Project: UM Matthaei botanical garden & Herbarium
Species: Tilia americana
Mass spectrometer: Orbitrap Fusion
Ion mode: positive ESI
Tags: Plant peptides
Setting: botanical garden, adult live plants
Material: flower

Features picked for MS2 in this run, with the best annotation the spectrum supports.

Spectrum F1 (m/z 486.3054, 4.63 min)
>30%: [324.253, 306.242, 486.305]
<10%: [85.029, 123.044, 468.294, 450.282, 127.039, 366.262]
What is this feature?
Ion C25H44NO8+, likely [M+H]+ of C25H43NO8; structure open.
Peaks:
486.305 C25H44NO8+ precursor
468.294 C25H42NO7+ (loss of H2O)
324.253 C19H34NO3+ (loss of C6H10O5)
306.242 C19H32NO2+ (loss of C6H12O6)
123.044 C7H7O2+
85.029 C4H5O2+

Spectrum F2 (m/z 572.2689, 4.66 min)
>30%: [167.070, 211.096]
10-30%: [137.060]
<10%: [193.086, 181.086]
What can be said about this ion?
Ion C27H42NO12+, likely [M+NH4]+ of C27H38O12; structure open.
Peaks:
211.096 C11H15O4+
193.086 C11H13O3+
181.086 C10H13O3+
167.070 C9H11O3+
137.060 C8H9O2+

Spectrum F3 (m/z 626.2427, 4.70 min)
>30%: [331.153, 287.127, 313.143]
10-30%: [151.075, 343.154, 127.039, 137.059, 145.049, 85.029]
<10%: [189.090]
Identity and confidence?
Ion C29H40NO14+, likely [M+NH4]+ of C29H36O14; structure open.
Peaks:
343.154 C20H23O5+
331.153 C19H23O5+
313.143 C19H21O4+
287.127 C17H19O4+
189.090 C12H13O2+
151.075 C9H11O2+
145.049 C6H9O4+
137.059 C8H9O2+
127.039 C6H7O3+
85.029 C4H5O2+
Possible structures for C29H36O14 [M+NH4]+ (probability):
COc1cc(C2Oc3c(OC)cc(CCCO)cc3C2COC2OC(COC(=O)CC(=O)O)C(O)C(O)C2O)ccc1O (in silico) 21%
something else 79%

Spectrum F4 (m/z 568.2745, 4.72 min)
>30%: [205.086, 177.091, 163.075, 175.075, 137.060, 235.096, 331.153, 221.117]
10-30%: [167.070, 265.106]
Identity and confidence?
Ion C28H42NO11+, likely [M+NH4]+ of C28H38O11; structure open. Class: Lignan glycosides.
Peaks:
331.153 C19H23O5+
265.106 C14H17O5+
235.096 C13H15O4+
221.117 C13H17O3+
205.086 C12H13O3+
177.091 C11H13O2+
175.075 C11H11O2+
167.070 C9H11O3+
163.075 C10H11O2+
137.060 C8H9O2+

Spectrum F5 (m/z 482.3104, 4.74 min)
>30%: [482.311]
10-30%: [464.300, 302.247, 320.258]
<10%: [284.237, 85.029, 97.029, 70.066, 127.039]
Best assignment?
Ion C26H44NO7+; neutral C26H43NO7, RDBE 6; structure open.
Peaks:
482.311 C26H44NO7+ precursor
464.300 C26H42NO6+ (loss of H2O)
320.258 C20H34NO2+ (loss of C6H10O5)
302.247 C20H32NO+ (loss of C6H12O6)
284.237 C20H30N+ (loss of C6H14O7)
85.029 C4H5O2+

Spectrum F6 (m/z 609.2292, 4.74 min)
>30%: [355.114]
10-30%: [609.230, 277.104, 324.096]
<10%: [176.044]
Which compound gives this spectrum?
Ion C31H38NaO11+, likely [M+Na]+ of C31H38O11; structure open.
Peaks:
609.230 C31H38NaO11+ precursor
355.114 C18H20NaO6+
324.096 C17H17NaO5+•
277.104 C13H18NaO5+

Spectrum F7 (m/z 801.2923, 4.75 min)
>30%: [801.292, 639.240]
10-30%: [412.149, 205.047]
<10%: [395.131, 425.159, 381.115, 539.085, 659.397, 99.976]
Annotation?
Ion C38H50NaO17+, likely [M+Na]+ of C38H50O17; structure open.
Peaks:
801.292 C38H50NaO17+ precursor
639.240 C32H40NaO12+ (loss of C6H10O5)
412.149 C21H25NaO7+•
395.131 C17H24NaO9+
381.115 C16H22NaO9+
205.047 C9H10NaO4+
Possible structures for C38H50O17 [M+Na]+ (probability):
COc1cc(C2Oc3c(OC)cc(CCCO)cc3C2CO)cc(OC)c1OC(CO)C(O)c1cc(OC)c(OC2OC(CO)C(O)C(O)C2O)c(OC)c1 (in silico) 14%
something else 86%

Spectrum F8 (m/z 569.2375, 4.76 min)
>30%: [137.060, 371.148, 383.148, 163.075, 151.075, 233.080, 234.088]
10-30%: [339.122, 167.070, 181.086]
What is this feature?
Composition C31H37O10+; not identified further.
Peaks:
383.148 C22H23O6+ (loss of C9H14O4)
371.148 C21H23O6+ (loss of C10H14O4)
339.122 C20H19O5+
234.088 C13H14O4+•
233.080 C13H13O4+
181.086 C10H13O3+
167.070 C9H11O3+
163.075 C10H11O2+
151.075 C9H11O2+
137.060 C8H9O2+

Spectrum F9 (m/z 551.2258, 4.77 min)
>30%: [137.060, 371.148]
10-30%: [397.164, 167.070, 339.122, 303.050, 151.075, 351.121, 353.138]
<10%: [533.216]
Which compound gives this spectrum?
Composition C31H35O9+; not identified further.
Peaks:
533.216 C31H33O8+ (loss of H2O)
397.164 C23H25O6+ (loss of C8H10O3)
371.148 C21H23O6+ (loss of C10H12O3)
353.138 C21H21O5+ (loss of C10H14O4)
339.122 C20H19O5+
303.050 C15H11O7+
167.070 C9H11O3+
151.075 C9H11O2+
137.060 C8H9O2+

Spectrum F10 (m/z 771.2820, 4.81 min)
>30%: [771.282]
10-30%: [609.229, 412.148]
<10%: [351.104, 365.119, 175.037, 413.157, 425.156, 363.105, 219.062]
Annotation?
Ion C37H48NaO16+, likely [M+Na]+ of C37H48O16; structure open.
Peaks:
771.282 C37H48NaO16+ precursor
609.229 C31H38NaO11+ (loss of C6H10O5)
425.156 C22H26NaO7+
413.157 C21H26NaO7+
363.105 C16H20NaO8+
351.104 C15H20NaO8+
219.062 C10H12NaO4+
175.037 C8H8NaO3+
Possible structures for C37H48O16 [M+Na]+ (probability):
COc1cc(C(O)C(CO)Oc2c(OC)cc(C3Oc4c(OC)cc(CCCO)cc4C3CO)cc2OC)ccc1OC1OC(CO)C(O)C(O)C1O (in silico) 13%
COc1cc(CC2COC(c3cc(OC)c(OC(CO)C(O)c4ccc(OC5OC(CO)C(O)C(O)C5O)c(OC)c4)c(OC)c3)C2CO)ccc1O (in silico) 7%
something else 80%

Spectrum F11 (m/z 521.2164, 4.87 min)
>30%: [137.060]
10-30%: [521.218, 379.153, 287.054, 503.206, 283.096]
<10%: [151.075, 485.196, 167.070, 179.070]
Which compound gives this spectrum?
Composition C30H33O8+; not identified further.
Peaks:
521.218 C30H33O8+ precursor
503.206 C30H31O7+ (loss of H2O)
485.196 C30H29O6+ (loss of 2 H2O)
379.153 C23H23O5+ (loss of C7H10O3)
287.054 C15H11O6+
283.096 C17H15O4+
179.070 C10H11O3+
167.070 C9H11O3+
151.075 C9H11O2+
137.060 C8H9O2+

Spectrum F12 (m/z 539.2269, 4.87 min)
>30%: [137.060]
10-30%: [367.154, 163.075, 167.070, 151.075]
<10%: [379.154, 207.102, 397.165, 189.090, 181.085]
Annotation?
Ion C30H35O9+, likely [M+H]+ of C30H34O9; structure open.
Peaks:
397.165 C23H25O6+ (loss of C7H10O3)
379.154 C23H23O5+ (loss of C7H12O4)
367.154 C22H23O5+ (loss of C8H12O4)
207.102 C12H15O3+
189.090 C12H13O2+
181.085 C10H13O3+
167.070 C9H11O3+
163.075 C10H11O2+
151.075 C9H11O2+
137.060 C8H9O2+
Possible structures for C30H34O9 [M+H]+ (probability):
COc1cc(CC(CO)c2cc(CC3COC(=O)C3Cc3ccc(O)c(OC)c3)cc(OC)c2O)ccc1O (in silico) 6%
Spathulatol, COc1cc(C2Oc3c(OC)cc4c(c3C2CO)C(c2ccc(O)c(OC)c2)C(CO)C(CO)C4)ccc1O 5%
something else 89%

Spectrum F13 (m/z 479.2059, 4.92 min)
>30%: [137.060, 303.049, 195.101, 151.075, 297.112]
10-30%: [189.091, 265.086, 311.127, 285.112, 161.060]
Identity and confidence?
Tentative composition C28H31O7+.
Peaks:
311.127 C19H19O4+ (loss of C9H12O3)
303.049 C15H11O7+ (loss of C13H20)
297.112 C18H17O4+ (loss of C10H14O3)
285.112 C17H17O4+ (loss of C11H14O3)
265.086 C17H13O3+
195.101 C11H15O3+
189.091 C12H13O2+
161.060 C10H9O2+
151.075 C9H11O2+
137.060 C8H9O2+

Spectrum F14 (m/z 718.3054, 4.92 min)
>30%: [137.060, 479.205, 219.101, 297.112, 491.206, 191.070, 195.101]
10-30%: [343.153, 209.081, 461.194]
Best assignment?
Ion C36H48NO14+, likely [M+NH4]+ of C36H44O14; structure open.
Peaks:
491.206 C29H31O7+
479.205 C28H31O7+
461.194 C28H29O6+
343.153 C20H23O5+
297.112 C18H17O4+
219.101 C13H15O3+
209.081 C11H13O4+
195.101 C11H15O3+
191.070 C11H11O3+
137.060 C8H9O2+

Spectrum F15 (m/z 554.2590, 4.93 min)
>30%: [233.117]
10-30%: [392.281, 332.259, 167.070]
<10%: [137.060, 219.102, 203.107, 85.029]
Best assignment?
Composition C27H40NO11+; not identified further.
Peaks:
392.281 C23H38NO4+ (loss of C4H2O7)
332.259 C21H34NO2+
233.117 C14H17O3+
167.070 C9H11O3+
137.060 C8H9O2+

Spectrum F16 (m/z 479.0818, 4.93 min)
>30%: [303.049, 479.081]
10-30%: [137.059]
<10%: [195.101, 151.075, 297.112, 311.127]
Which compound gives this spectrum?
Composition C21H19O13+; not identified further. Class: Flavonoids.
Peaks:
479.081 C21H19O13+ precursor
303.049 C15H11O7+ (loss of C6H8O6)
151.075 C9H11O2+
137.059 C8H9O2+

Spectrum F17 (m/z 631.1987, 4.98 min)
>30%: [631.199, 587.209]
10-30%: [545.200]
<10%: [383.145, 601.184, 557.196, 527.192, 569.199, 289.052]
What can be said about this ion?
Ion C29H36NaO14+, likely [M+Na]+ of C29H36O14; structure open.
Peaks:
631.199 C29H36NaO14+ precursor
587.209 C28H36NaO12+ (loss of CO2)
569.199 C28H34NaO11+ (loss of CH2O3)
545.200 C26H34NaO11+ (loss of C3H2O3)
527.192 C28H31O10+ (loss of CH5NaO4)
383.145 C20H24NaO6+
289.052 C9H14NaO9+

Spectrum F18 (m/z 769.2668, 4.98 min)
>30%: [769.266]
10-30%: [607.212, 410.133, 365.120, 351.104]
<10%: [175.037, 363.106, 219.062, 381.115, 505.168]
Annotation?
Ion C37H46NaO16+, likely [M+Na]+ of C37H46O16; structure open.
Peaks:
769.266 C37H46NaO16+ precursor
607.212 C31H36NaO11+ (loss of C6H10O5)
505.168 C23H30NaO11+
410.133 C21H23NaO7+•
381.115 C16H22NaO9+
365.120 C16H22NaO8+
363.106 C16H20NaO8+
351.104 C15H20NaO8+
219.062 C10H12NaO4+
175.037 C8H8NaO3+
Possible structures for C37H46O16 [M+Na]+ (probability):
COc1cc(C2OCC3C(c4cc(OC)c(OC(CO)C(O)c5ccc(OC6OC(CO)C(O)C(O)C6O)c(OC)c5)c(OC)c4)OCC23)ccc1O (in silico) 14%
COc1cc(C2OC(c3cc(OC)c(OC(CO)C(O)c4ccc(OC5OC(CO)C(O)C(O)C5O)c(OC)c4)c(OC)c3)C3COCC23)ccc1O 4%
something else 82%

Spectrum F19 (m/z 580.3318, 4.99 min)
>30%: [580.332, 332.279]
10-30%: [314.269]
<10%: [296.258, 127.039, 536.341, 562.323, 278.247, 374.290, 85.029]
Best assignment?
Ion C27H50NO12+, likely [M+H]+ of C27H49NO12; structure open.
Peaks:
580.332 C27H50NO12+ precursor
562.323 C27H48NO11+ (loss of H2O)
374.290 C20H40NO5+
332.279 C18H38NO4+
314.269 C18H36NO3+
296.258 C18H34NO2+
278.247 C18H32NO+
127.039 C6H7O3+
85.029 C4H5O2+

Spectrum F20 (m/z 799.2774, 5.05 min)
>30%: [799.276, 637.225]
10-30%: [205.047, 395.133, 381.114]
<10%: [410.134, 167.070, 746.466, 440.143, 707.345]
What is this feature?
Ion C38H48NaO17+, likely [M+Na]+ of C38H48O17; structure open.
Peaks:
799.276 C38H48NaO17+ precursor
637.225 C32H38NaO12+ (loss of C6H10O5)
410.134 C21H23NaO7+•
205.047 C9H10NaO4+
167.070 C9H11O3+
Possible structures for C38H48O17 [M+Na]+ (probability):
COc1cc(C2Oc3c(OC)cc(C=CCO)cc3C2CO)cc(OC)c1OC(CO)C(O)c1cc(OC)c(OC2OC(CO)C(O)C(O)C2O)c(OC)c1 (in silico) 6%
COc1cc(C2OCC3C(c4cc(OC)c(OC(CO)C(O)c5cc(OC)c(OC6OC(CO)C(O)C(O)C6O)c(OC)c5)c(OC)c4)OCC23)ccc1O (in silico) 5%
something else 89%

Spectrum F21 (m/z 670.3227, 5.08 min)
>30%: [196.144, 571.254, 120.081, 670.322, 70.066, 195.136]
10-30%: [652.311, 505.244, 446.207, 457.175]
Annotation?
Ion C37H44N5O7+, likely [M+H]+ of C37H43N5O7; structure open. Class: Carboxylic acids and derivatives.
Peaks:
670.322 C37H44N5O7+ precursor
652.311 C37H42N5O6+ (loss of H2O)
571.254 C32H35N4O6+ (loss of C5H9NO)
505.244 C28H33N4O5+ (loss of C9H11NO2)
446.207 C26H28N3O4+
196.144 C10H18N3O+
195.136 C10H17N3O+•
120.081 C8H10N+
70.066 C4H8N+

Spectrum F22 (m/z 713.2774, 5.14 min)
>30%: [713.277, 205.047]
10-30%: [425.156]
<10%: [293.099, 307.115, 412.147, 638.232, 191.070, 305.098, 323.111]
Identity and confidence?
Ion C35H46NaO14+, likely [M+Na]+ of C35H46O14; structure open.
Peaks:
713.277 C35H46NaO14+ precursor
638.232 C32H39NaO12+•
425.156 C22H26NaO7+
307.115 C14H20NaO6+
305.098 C14H18NaO6+
293.099 C13H18NaO6+
205.047 C9H10NaO4+
191.070 C11H11O3+

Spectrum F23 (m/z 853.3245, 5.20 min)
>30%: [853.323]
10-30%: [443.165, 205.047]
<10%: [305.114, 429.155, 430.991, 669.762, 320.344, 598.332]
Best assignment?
Not annotated.

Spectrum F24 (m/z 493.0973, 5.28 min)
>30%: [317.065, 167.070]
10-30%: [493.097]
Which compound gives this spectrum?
Tentative composition C22H21O13+.
Peaks:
493.097 C22H21O13+ precursor
317.065 C16H13O7+ (loss of C6H8O6)
167.070 C9H11O3+

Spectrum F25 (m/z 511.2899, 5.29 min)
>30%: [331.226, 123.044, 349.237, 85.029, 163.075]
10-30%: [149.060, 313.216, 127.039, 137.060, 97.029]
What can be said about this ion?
Composition C27H43O9+; not identified further.
Peaks:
349.237 C21H33O4+ (loss of C6H10O5)
331.226 C21H31O3+ (loss of C6H12O6)
313.216 C21H29O2+ (loss of C6H14O7)
163.075 C10H11O2+
149.060 C9H9O2+
137.060 C8H9O2+
127.039 C6H7O3+
123.044 C7H7O2+
97.029 C5H5O2+
85.029 C4H5O2+

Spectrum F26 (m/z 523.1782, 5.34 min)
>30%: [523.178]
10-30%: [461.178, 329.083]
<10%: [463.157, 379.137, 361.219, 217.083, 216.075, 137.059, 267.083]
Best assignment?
Ion C23H32NaO12+, likely [M+Na]+ of C23H32O12; structure open.
Peaks:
523.178 C23H32NaO12+ precursor
463.157 C21H28NaO10+ (loss of C2H4O2)
461.178 C22H30NaO9+ (loss of CH2O3)
379.137 C17H24NaO8+ (loss of C6H8O4)
329.083 C12H18NaO9+ (loss of C11H14O3)
267.083 C11H16NaO6+
216.075 C11H13NaO3+•
137.059 C8H9O2+
Possible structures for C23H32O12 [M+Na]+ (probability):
CC=Cc1cc(OC)c(OC2OC(COC(=O)CC(C)(O)CC(=O)O)C(O)C(O)C2O)c(OC)c1 (in silico) 17%
something else 83%

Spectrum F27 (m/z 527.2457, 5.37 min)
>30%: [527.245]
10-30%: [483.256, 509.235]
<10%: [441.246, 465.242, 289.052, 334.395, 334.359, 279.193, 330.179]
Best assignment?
Composition C24H40NaO11+; not identified further.
Peaks:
527.245 C24H40NaO11+ precursor
509.235 C24H38NaO10+ (loss of H2O)
483.256 C23H40NaO9+ (loss of CO2)
441.246 C21H38NaO8+ (loss of C3H2O3)
330.179 C18H27NaO4+•
289.052 C9H14NaO9+
279.193 C15H28NaO3+

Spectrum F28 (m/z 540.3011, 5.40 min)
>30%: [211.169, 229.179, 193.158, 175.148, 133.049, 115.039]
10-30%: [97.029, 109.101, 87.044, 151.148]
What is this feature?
Ion C24H46NO12+, likely [M+NH4]+ of C24H42O12; structure open.
Peaks:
229.179 C13H25O3+
211.169 C13H23O2+
193.158 C13H21O+
175.148 C13H19+
151.148 C11H19+
133.049 C5H9O4+
115.039 C5H7O3+
109.101 C8H13+
97.029 C5H5O2+
87.044 C4H7O2+

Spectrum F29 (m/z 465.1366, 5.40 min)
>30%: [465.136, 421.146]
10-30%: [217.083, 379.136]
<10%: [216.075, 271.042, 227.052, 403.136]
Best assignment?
Ion C20H26NaO11+, likely [M+Na]+ of C20H26O11; structure open.
Peaks:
465.136 C20H26NaO11+ precursor
421.146 C19H26NaO9+ (loss of CO2)
379.136 C17H24NaO8+ (loss of C3H2O3)
271.042 C9H12NaO8+ (loss of C11H14O3)
227.052 C8H12NaO6+
217.083 C11H14NaO3+
216.075 C11H13NaO3+•
Possible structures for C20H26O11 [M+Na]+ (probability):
CC=Cc1cc(OC)c(OC2OC(COC(=O)CC(=O)O)C(O)C(O)C2O)c(OC)c1 (in silico) 18%
something else 82%

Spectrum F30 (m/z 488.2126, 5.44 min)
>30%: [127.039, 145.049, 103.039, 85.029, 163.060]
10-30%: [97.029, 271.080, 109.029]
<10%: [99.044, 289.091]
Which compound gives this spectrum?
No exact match. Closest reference: 2-(hydroxymethyl)-6-[[3,4,5-trihydroxy-6-(4-prop-2-enylphenoxy)oxan-2-yl]methoxy]oxane-3,4,5-triol, C=CCc1ccc(OC2OC(COC3OC(CO)C(O)C(O)C3O)C(O)C(O)C2O)cc1 ([M+NH4]+ 476.2126), shifted by +12.0000 (+C). Ion C22H34NO11+, neutral C22H30O11. The scaffold is a hypothesis.
Peaks:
289.091 C12H17O8+ (loss of C10H17NO3)
271.080 C12H15O7+
163.060 C6H11O5+
145.049 C6H9O4+
127.039 C6H7O3+
109.029 C6H5O2+
103.039 C4H7O3+
99.044 C5H7O2+
97.029 C5H5O2+
85.029 C4H5O2+

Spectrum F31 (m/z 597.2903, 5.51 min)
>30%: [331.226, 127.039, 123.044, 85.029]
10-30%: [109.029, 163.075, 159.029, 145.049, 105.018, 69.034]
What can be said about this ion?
Ion C30H45O12+, likely [M+H]+ of C30H44O12; structure open.
Peaks:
331.226 C21H31O3+
163.075 C10H11O2+
159.029 C6H7O5+
145.049 C6H9O4+
127.039 C6H7O3+
123.044 C7H7O2+
109.029 C6H5O2+
105.018 C3H5O4+
85.029 C4H5O2+
69.034 C4H5O+

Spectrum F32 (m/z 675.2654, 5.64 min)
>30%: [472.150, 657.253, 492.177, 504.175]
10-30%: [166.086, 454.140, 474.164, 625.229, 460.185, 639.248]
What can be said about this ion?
Ion C35H39N4O10+, likely [M+H]+ of C35H38N4O10; structure open.
Peaks:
657.253 C35H37N4O9+ (loss of H2O)
639.248 C35H35N4O8+ (loss of 2 H2O)
625.229 C34H33N4O8+ (loss of CH6O2)
492.177 C26H26N3O7+ (loss of C9H13NO3)
472.150 C26H22N3O6+
454.140 C26H20N3O5+
166.086 C9H12NO2+

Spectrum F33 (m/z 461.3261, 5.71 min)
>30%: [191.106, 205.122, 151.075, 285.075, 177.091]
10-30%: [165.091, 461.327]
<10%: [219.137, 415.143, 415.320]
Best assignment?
Composition C28H45O5+; not identified further.
Peaks:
461.327 C28H45O5+ precursor
415.320 C27H43O3+ (loss of CH2O2)
219.137 C14H19O2+
205.122 C13H17O2+
191.106 C12H15O2+
177.091 C11H13O2+
165.091 C10H13O2+
151.075 C9H11O2+

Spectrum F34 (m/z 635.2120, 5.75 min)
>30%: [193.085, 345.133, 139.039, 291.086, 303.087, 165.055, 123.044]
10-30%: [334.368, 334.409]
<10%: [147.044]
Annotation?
Ion C34H35O12+, likely [M+H]+ of C34H34O12; structure open.
Peaks:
345.133 C19H21O6+
303.087 C16H15O6+
291.086 C15H15O6+
193.085 C11H13O3+
165.055 C9H9O3+
147.044 C9H7O2+
139.039 C7H7O3+
123.044 C7H7O2+

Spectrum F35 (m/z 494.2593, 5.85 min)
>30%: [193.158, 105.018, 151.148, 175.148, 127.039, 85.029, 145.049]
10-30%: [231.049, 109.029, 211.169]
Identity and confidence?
Ion C22H40NO11+, likely [M+NH4]+ of C22H36O11; structure open. Class: Fatty Acyls.
Peaks:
231.049 C9H11O7+
211.169 C13H23O2+
193.158 C13H21O+
175.148 C13H19+
151.148 C11H19+
145.049 C6H9O4+
127.039 C6H7O3+
109.029 C6H5O2+
105.018 C3H5O4+
85.029 C4H5O2+

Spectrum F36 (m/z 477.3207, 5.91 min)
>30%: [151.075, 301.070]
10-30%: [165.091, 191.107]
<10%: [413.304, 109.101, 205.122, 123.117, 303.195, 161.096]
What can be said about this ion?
Composition C28H45O6+; not identified further.
Peaks:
413.304 C27H41O3+ (loss of CH2O2 + H2O)
303.195 C19H27O3+ (loss of C9H18O3)
205.122 C13H17O2+
191.107 C12H15O2+
165.091 C10H13O2+
161.096 C11H13O+
151.075 C9H11O2+
123.117 C9H15+
109.101 C8H13+

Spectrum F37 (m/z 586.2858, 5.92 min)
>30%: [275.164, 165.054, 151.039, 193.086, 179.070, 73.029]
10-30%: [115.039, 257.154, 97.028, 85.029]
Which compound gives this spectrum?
Ion C28H44NO12+, likely [M+NH4]+ of C28H40O12; structure open.
Peaks:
275.164 C17H23O3+
257.154 C17H21O2+
193.086 C11H13O3+
179.070 C10H11O3+
165.054 C9H9O3+
151.039 C8H7O3+
115.039 C5H7O3+
97.028 C5H5O2+
85.029 C4H5O2+
73.029 C3H5O2+

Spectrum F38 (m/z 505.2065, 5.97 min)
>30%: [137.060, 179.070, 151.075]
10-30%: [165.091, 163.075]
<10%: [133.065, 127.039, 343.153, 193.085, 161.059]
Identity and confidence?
Composition C26H33O10+; not identified further.
Peaks:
343.153 C20H23O5+ (loss of C6H10O5)
193.085 C11H13O3+
179.070 C10H11O3+
165.091 C10H13O2+
163.075 C10H11O2+
161.059 C10H9O2+
151.075 C9H11O2+
137.060 C8H9O2+
133.065 C9H9O+
127.039 C6H7O3+
